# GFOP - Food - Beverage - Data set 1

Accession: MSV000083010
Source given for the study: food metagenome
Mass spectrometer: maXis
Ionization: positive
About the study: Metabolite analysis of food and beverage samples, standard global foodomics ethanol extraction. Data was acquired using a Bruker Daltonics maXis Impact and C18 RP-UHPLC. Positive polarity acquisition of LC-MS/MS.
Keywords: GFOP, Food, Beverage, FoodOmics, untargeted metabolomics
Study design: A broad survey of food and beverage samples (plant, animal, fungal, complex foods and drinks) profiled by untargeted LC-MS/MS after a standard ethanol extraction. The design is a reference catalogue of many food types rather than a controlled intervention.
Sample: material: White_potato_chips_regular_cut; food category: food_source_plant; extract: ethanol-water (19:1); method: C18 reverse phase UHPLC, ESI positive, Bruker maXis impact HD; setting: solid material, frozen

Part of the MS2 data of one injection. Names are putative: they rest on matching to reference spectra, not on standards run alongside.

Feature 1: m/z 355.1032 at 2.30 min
strong (>30%): 163.039 [C9H7O3+ (loss of C7H12O6)]
medium (5-30%): 135.045 [C8H7O2+] 145.030 164.043 117.035
-> C16H18O9, seen as [M+H]+. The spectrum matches Chlorogenic Acid, Oc1cc(C=CC(=O)OC2CC(O)(C(=O)O)CC(O)C2O)ccc1O (MSI level 2). Ambiguous: Cryptochlorogenic acid (O=C(C=Cc1ccc(O)c(O)c1)OC1C(O)CC(O)(C(=O)O)CC1O) fits too.

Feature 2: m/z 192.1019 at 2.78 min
strong (>30%): 192.102 [C11H14NO2+ precursor] 150.092 [C9H12NO+ (loss of C2H2O)] 108.080 [C7H10N+ (loss of C4H4O2)] 134.060 [C8H8NO+ (loss of C3H6O)]
medium (5-30%): 149.082 107.073 [C7H9N+•] 135.045 [C8H7O2+ (loss of C3H7N)] 106.064 [C7H8N+ (loss of C4H6O2)] 107.050
weak (<5%): 181.073
-> Ion formula C11H14NO2+; adduct and structure open. Class: Pyridines and derivatives. Estimated probability 1.00.

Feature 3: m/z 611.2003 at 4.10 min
strong (>30%): 303.086 [C16H15O6+] 301.070 [C16H13O6+]
medium (5-30%): 304.086 302.077 177.054 [C10H9O3+] 263.054 [C13H11O6+] 463.124 153.019 [C7H5O4+] 195.029 [C9H7O5+]
weak (<5%): 71.050 85.029 [C4H5O2+] 345.095 [C18H17O7+] 171.027 245.047 305.093
-> Level 3: C28H34O15 | [M+H]+ | Hesperidin or isomer | COc1ccc(C2CC(=O)c3c(O)cc(OC4OC(COC5OC(C)C(O)C(O)C5O)C(O)C(O)C4O)cc3O2)cc1O The isomer Neohesperidin (COc1ccc(C2CC(=O)c3c(O)cc(OC4OC(CO)C(O)C(O)C4OC4OC(C)C(O)C(O)C4O)cc3O2)cc1O) fits about as well.

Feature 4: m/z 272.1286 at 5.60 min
strong (>30%): 201.055 [C12H9O3+ from *C(=O)C=CC=Cc1ccc2c(c1)OCO2] 135.044 [C8H7O2+ (loss of C8H11NO)]
medium (5-30%): 115.054 [C9H7+ (loss of C7H11NO3)] 143.049 [C10H7O+ (loss of C6H11NO2)] 171.043 272.129 [C16H18NO3+ precursor] 202.059 159.044 [C10H7O2+ (loss of C6H11NO)] 173.060 [C11H9O2+ from *C=CC=Cc1ccc2c(c1)OCO2] 137.082
weak (<5%): 98.059 [C5H8NO+ from *C(=O)N1CCCC1] 136.045 144.052 155.061 203.107 217.127 105.045 160.050
-> Neutral formula C16H17NO3 ([M+H]+); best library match Piperyline, SMILES O=C(C=CC=Cc1ccc2c(c1)OCO2)N1CCCC1.

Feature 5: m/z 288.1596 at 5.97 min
strong (>30%): 135.043 [C8H7O2+ methylenedioxybenzyl or methoxybenzoyl] 288.159 [C17H22NO3+ precursor]
medium (5-30%): 138.091 [C8H12NO+ from *C=CC(=O)N1CCCCC1] 136.048
weak (<5%): 153.114 161.060 [C10H9O2+ (loss of C7H13NO)] 139.095 152.107 [C9H14NO+ from *CC=CC(=O)N1CCCCC1]
-> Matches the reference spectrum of Piperanine. Formula C17H21NO3, ion [M+H]+, structure O=C(C=CCCc1ccc2c(c1)OCO2)N1CCCCC1.

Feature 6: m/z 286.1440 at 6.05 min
strong (>30%): 201.055 [C12H9O3+ from *C(=O)C=CC=Cc1ccc2c(c1)OCO2] 135.044 [C8H7O2+ (loss of C9H13NO)]
medium (5-30%): 143.049 [C10H7O+ (loss of C7H13NO2)] 171.044 [C11H7O2+ (loss of C6H13NO)] 115.054 [C9H7+ (loss of C8H13NO3)] 286.144 [C17H20NO3+ precursor] 202.058 173.060 [C11H9O2+ from *C=CC=Cc1ccc2c(c1)OCO2] 159.044 [C10H7O2+ (loss of C7H13NO)]
weak (<5%): 151.099 112.075 [C6H10NO+ from *C(=O)N1CCCCC1] 144.052 172.048 136.046
-> Putatively Piperine (C17H19NO3, [M+H]+): C(C=CC(=O)N1CCCCC1)=Cc1ccc2c(c1)OCO2

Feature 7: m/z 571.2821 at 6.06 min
strong (>30%): 286.144 [C17H20NO3+]
medium (5-30%): 201.055 [C12H9O3+] 287.147
weak (<5%): 202.057
-> Ion formula C34H39N2O6+; adduct and structure open. Estimated probability 1.00.

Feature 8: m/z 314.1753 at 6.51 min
strong (>30%): 131.049 [C9H7O+ (loss of C10H17NO2)]
medium (5-30%): 161.060 [C10H9O2+ (loss of C9H15NO)] 103.053 [C8H7+] 138.091 [C8H12NO+ (loss of C11H12O2)] 132.053 314.177 [C19H24NO3+ precursor] 135.044 [C8H7O2+ (loss of C11H17NO)]
weak (<5%): 149.060 [C9H9O2+ (loss of C10H15NO)] 153.113 187.071 152.108 112.075 162.062 105.040
-> Ion formula C19H24NO3+; adduct and structure open. Estimated probability 1.00.

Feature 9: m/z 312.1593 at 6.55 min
strong (>30%): 169.065 [C12H9O+ (loss of C7H13NO2)] 141.069 [C11H9+ (loss of C8H13NO3)] 227.071 [C14H11O3+ (loss of C5H11N)] 131.049 [C9H7O+ (loss of C10H15NO2)]
medium (5-30%): 197.059 [C13H9O2+ (loss of C6H13NO)] 199.075 [C13H11O2+ (loss of C6H11NO)] 149.059 [C9H9O2+ (loss of C10H13NO)] 170.067 161.058 142.073 138.093 228.073 103.053 [C8H7+] 112.074 105.034 [C7H5O+]
weak (<5%): 164.105 312.161 [C19H22NO3+ precursor] 200.076
-> Ion formula C19H22NO3+; adduct and structure open. Estimated probability 1.00.

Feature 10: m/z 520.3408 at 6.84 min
strong (>30%): 184.074 [C5H15NO4P+]
medium (5-30%): 520.340 [C26H51NO7P+ precursor] 104.108 [C5H14NO+] 185.077 125.000 [C2H6O4P+] 502.330 [C26H49NO6P+ (loss of H2O)]
weak (<5%): 258.108 86.097 337.274
-> Level 3: LPC 18:2 | C26H50NO7P | [M+H]+. Double-bond position and branching are not determined.

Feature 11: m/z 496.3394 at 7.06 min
strong (>30%): 184.072 [C5H15NO4P+]
medium (5-30%): 496.342 [C24H51NO7P+ precursor] 104.106 [C5H14NO+] 185.077 125.000 [C2H6O4P+]
weak (<5%): 86.099 313.275 478.326 258.111 60.083 479.335
-> Lipid: LPC 16:0 (C24H50NO7P, [M+H]+).

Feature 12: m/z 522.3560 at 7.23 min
strong (>30%): 184.073 [C5H15NO4P+]
medium (5-30%): 104.106 [C5H14NO+] 522.361 [C26H53NO7P+ precursor] 125.000 [C2H6O4P+] 339.292 504.343 [C26H51NO6P+ (loss of H2O)] 86.099
-> LPC 18:1, C26H52NO7P, [M+H]+; lysophosphatidylcholine by its class-specific fragments.

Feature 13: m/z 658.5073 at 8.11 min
strong (>30%): 133.085 [C6H13O3+] 177.115 [C11H15NO+•] 89.060 [C4H9O2+] 459.280 [C20H43O11+ (loss of C13H29N)]
medium (5-30%): 460.286 177.089 265.165 [C12H25O6+]
-> Ion formula C33H72NO11+; adduct and structure open. Estimated probability 0.92.

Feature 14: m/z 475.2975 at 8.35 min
strong (>30%): 307.110 [C16H20O4P+ (loss of C12H24)] 363.172 [C20H28O4P+ (loss of C8H16)] 251.046 [C12H12O4P+]
medium (5-30%): 364.176 308.114 252.049 419.230
weak (<5%): 365.175 325.124 420.235 309.117 175.017 253.054
-> Ion C28H44O4P+, likely [M+H]+ of C28H43O4P; structure open. Estimated probability 0.90.
Possible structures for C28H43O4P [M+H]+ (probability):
bis(2,4-ditert-butylphenyl) hydrogen phosphate, CC(C)(C)c1ccc(OP(=O)(O)Oc2ccc(C(C)(C)C)cc2C(C)(C)C)c(C(C)(C)C)c1 (0.30)
bis(2,6-ditert-butylphenyl) hydrogen phosphate, CC(C)(C)c1cccc(C(C)(C)C)c1OP(=O)(O)Oc1c(C(C)(C)C)cccc1C(C)(C)C (0.07)
CC(C)(C)CC(C)(C)c1ccc(OP(=O)(O)Oc2ccc(C(C)(C)CC(C)(C)C)cc2)cc1 (0.04)
bis(3,5-ditert-butylphenyl) hydrogen phosphate, CC(C)(C)c1cc(OP(=O)(O)Oc2cc(C(C)(C)C)cc(C(C)(C)C)c2)cc(C(C)(C)C)c1 (0.03)
none of these (0.56)

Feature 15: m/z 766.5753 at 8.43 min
strong (>30%): 184.074 [C5H15NO4P+]
medium (5-30%): 766.575 [C44H81NO7P+ precursor] 627.544 [C38H76O4P+ (loss of C6H5NO3)] 185.076
weak (<5%): 665.628 125.002 341.299 643.565
-> Level 3: PC O-36:5 | C44H80NO7P | [M+H]+.

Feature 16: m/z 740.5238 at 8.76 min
strong (>30%): 184.073 [C5H15NO4P+] 599.504 [C39H67O4+ (loss of C2H8NO4P)] 603.535 [C39H71O4+ (loss of C2H4NO4P)] 600.508 [C39H68O4+•]
medium (5-30%): 306.278 [C20H36NO+] 604.540 601.509 263.235 595.475 617.449 148.998 263.177 [C13H28O3P+]
weak (<5%): 93.070 [C7H9+] 738.452
-> Ion formula C41H75NO8P+; adduct and structure open. Estimated probability 1.00.

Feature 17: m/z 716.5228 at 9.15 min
strong (>30%): 575.503 [C37H67O4+ (loss of C2H8NO4P)] 576.507
medium (5-30%): 577.512
weak (<5%): 239.235 263.238 306.279 337.273 313.275 109.101 184.073 282.281 95.084 123.116
-> [M+H]+ of PE 34:2, C39H74NO8P (rule-based lipid annotation). Only the total of carbons and double bonds is known.

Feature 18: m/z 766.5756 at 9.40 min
strong (>30%): 184.073 [C5H15NO4P+]
medium (5-30%): 627.534 [C41H71O4+ (loss of C3H10NO3P)] 766.572 [C44H81NO7P+ precursor] 185.076 643.570
weak (<5%): 665.625 764.522 164.007 184.030 341.303 120.966 186.075 601.519 628.530
-> Lipid: PC O-36:5 (C44H80NO7P, [M+H]+).

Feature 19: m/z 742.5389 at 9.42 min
strong (>30%): 601.520 [C39H69O4+ (loss of C2H8NO4P)] 602.521 306.279 [C20H36NO+]
medium (5-30%): 603.530 337.273 [C21H37O3+] 263.237 [C18H31O+] 604.542 307.284 599.504 [C39H67O4+ (loss of C2H10NO4P)]
weak (<5%): 265.252 [C18H33O+] 308.292 339.289 [C21H39O3+] 184.073 109.102 164.008 123.116 600.503 95.086
-> PE 36:3, C41H76NO8P, [M+H]+; phosphatidylethanolamine by its class-specific fragments.

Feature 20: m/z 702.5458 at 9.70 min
strong (>30%): 573.488 [C37H65O4+ (loss of C2H12NO3P)] 339.290 [C21H39O3+] 574.492 384.324 575.500 [C37H67O4+ (loss of C2H10NO3P)]
medium (5-30%): 340.291 576.504 184.073 [C5H15NO4P+] 183.042 [C5H12O5P+] 401.353 313.275 [C22H35N+•] 561.527 261.223 364.261 [C18H39NO4P+] 279.266 577.516 [C37H69O4+ (loss of C2H8NO3P)] 239.237 [C16H31O+] 335.255
-> Ion formula C39H77NO7P+; adduct and structure open. Estimated probability 0.99.

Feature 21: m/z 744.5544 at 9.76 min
strong (>30%): 184.073 [C5H15NO4P+] 601.519 [C39H69O4+ (loss of C2H10NO4P)]
medium (5-30%): 602.524 603.532 [C39H71O4+ (loss of C2H8NO4P)] 185.077 744.559 [C41H79NO8P+ precursor]
weak (<5%): 604.538 742.576 148.996
-> Ion formula C41H79NO8P+; adduct and structure open. Class: Glycerophospholipids. Estimated probability 0.99.

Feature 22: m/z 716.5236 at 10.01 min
strong (>30%): 575.503 [C37H67O4+ (loss of C2H8NO4P)] 262.253 [C18H32N+] 576.510
medium (5-30%): 516.477 [C34H62NO2+] 263.256 534.487 [C34H64NO3+ (loss of C5H11O5P)] 587.503 [C38H67O4+ (loss of CH8NO4P)] 280.266 184.073 [C5H15NO4P+] 577.512 573.489 [C37H65O4+ (loss of C2H10NO4P)] 250.253 [C17H32N+] 588.505 517.479 148.997 696.539 595.467 [C32H68O7P+ (loss of C7H7NO)] 504.480
-> Ion formula C39H75NO8P+; adduct and structure open. Estimated probability 0.93.

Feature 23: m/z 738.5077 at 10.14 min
strong (>30%): 597.489 [C39H65O4+ (loss of C2H8NO4P)] 184.073 [C5H15NO4P+] 598.490
medium (5-30%): 601.517 [C39H69O4+ (loss of C2H4NO4P)] 599.501 [C39H67O4+ (loss of C2H6NO4P)] 148.999 [C4H6O4P+] 735.476 263.237 [C18H31O+] 306.282 121.100 [C9H13+] 609.484 602.527
weak (<5%): 600.504 736.495 738.503 [C41H73NO8P+ precursor] 137.131 337.272 307.278
-> Ion formula C41H73NO8P+; adduct and structure open. Class: Glycerophospholipids. Estimated probability 1.00.

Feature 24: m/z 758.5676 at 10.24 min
strong (>30%): 184.073 [C5H15NO4P+]
medium (5-30%): 629.551 [C41H73O4+ (loss of CH8NO4P)] 756.493 575.507 630.551 755.456 758.574 [C42H81NO8P+ precursor] 573.491 756.994 185.075 664.622
weak (<5%): 756.556 574.490 631.558 369.341 576.512 662.607 577.518
-> Lipid: PC 34:2 (C42H80NO8P, [M+H]+).

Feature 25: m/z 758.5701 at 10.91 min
strong (>30%): 184.073 [C5H15NO4P+]
medium (5-30%): 629.552 [C41H73O4+ (loss of CH8NO4P)] 631.562 [C41H75O4+ (loss of CH6NO4P)] 185.077 758.566 [C42H81NO8P+ precursor] 630.551 755.457 756.463 632.570
weak (<5%): 573.490 369.332 575.504 261.220 183.042 317.251 574.484 756.996
-> PC 34:2, C42H80NO8P, [M+H]+; phosphatidylcholine by its class-specific fragments. Only the total of carbons and double bonds is known.

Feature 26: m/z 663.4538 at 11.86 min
strong (>30%): 495.267 [C30H40O4P+ (loss of C12H24)] 551.327 [C34H48O4P+ (loss of C8H16)] 607.393 [C38H56O4P+ (loss of C4H8)] 552.332 496.270
medium (5-30%): 439.202 [C26H32O4P+] 663.457 [C42H64O4P+ precursor] 440.206 608.396 609.392 383.144 551.273 505.343 409.270 553.329 467.312
-> Putatively Tris(2,4-di-tert-butylphenyl)phosphate (C42H63O4P, [M+H]+): CC(C)(C)c1ccc(OP(=O)(Oc2ccc(C(C)(C)C)cc2C(C)(C)C)Oc2ccc(C(C)(C)C)cc2C(C)(C)C)c(C(C)(C)C)c1

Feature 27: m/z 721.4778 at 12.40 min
strong (>30%): 148.997 [C2H7NaO4P+] 721.477 [C39H71NaO8P+ precursor] 595.470
medium (5-30%): 573.488 [C37H65O4+ (loss of C2H6NaO4P)] 597.489 596.473 575.506 598.490 465.241 167.006 574.498 599.501 [C37H68NaO4+ (loss of C2H3O4P)] 576.514
weak (<5%): 615.495 461.263 239.238 601.514 467.239
-> Ion C39H71NaO8P+, likely [M+Na]+ of C39H71O8P; structure open. Estimated probability 0.97.
Possible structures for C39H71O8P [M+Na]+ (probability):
CCC=CCC=CCC=CCCCCCCCC(=O)OC(COC(=O)CCCCCCCCCCCCCCC)COP(=O)(O)OCC (0.30)
CCC=CCC=CCC=CCCCCCCCC(=O)OCC(COP(=O)(O)OCC)OC(=O)CCCCCCCCCCCCCCC (in silico) (0.06)
CCCCC=CCCCCCCCC(=O)OCC(COP(=O)(O)OCC)OC(=O)CCCCCCCCCC=CCC=CCCCCC (0.05)
none of these (0.59)

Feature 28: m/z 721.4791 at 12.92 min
strong (>30%): 148.998 [C2H7NaO4P+] 721.478 [C39H71NaO8P+ precursor] 595.470
medium (5-30%): 573.490 596.473 597.484 [C37H66NaO4+ (loss of C2H5O4P)] 574.492 575.502 465.240 167.008 [C2H9NaO5P+] 598.496 261.223
weak (<5%): 95.086 [C7H11+] 109.101 150.002 599.501 121.100 239.236
-> Ion C39H71NaO8P+, likely [M+Na]+ of C39H71O8P; structure open. Estimated probability 0.99.
Possible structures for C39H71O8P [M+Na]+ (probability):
CCC=CCC=CCC=CCCCCCCCC(=O)OC(COC(=O)CCCCCCCCCCCCCCC)COP(=O)(O)OCC (0.30)
CCC=CCC=CCC=CCCCCCCCC(=O)OCC(COP(=O)(O)OCC)OC(=O)CCCCCCCCCCCCCCC (in silico) (0.06)
CCCCC=CCCCCCCCC(=O)OCC(COP(=O)(O)OCC)OC(=O)CCCCCCCCCC=CCC=CCCCCC (0.05)
none of these (0.59)

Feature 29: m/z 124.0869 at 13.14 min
strong (>30%): 124.087 [C6H10N3+ precursor] 83.061 [C4H7N2+ (loss of C2H3N)]
medium (5-30%): 107.061 122.096 95.062
-> Ion formula C6H10N3+; adduct and structure open. Estimated probability 1.00.
